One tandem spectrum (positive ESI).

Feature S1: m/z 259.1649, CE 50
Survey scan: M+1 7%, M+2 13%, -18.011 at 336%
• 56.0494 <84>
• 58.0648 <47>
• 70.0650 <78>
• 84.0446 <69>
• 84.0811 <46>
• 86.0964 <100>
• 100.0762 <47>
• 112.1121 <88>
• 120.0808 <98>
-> The ion is C12H23N2O4+. Retention 77 s.
Peaks:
56.0494 C3H6N+
58.0648 C3H8N+
70.0650 C4H8N+
84.0446 C4H6NO+
84.0811 C5H10N+
86.0964 C5H12N+
100.0762 C5H10NO+
112.1121 C7H14N+
120.0808 C8H10N+
Ranked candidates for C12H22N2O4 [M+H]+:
CC(C)CC(N=O)C(=O)NC(CC(C)C)C(=O)O: 0.05
CCC(C)C(N=O)C(=O)NC(CC(C)C)C(=O)O: 0.05
something else: 0.90

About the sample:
Species: Escherichia coli
Instrument: Thermo Orbitrap Exploris 240
Strain: clinical isolate
Time: 4 h
Treatment: untreated growth control
Material: culture supernatant
Title: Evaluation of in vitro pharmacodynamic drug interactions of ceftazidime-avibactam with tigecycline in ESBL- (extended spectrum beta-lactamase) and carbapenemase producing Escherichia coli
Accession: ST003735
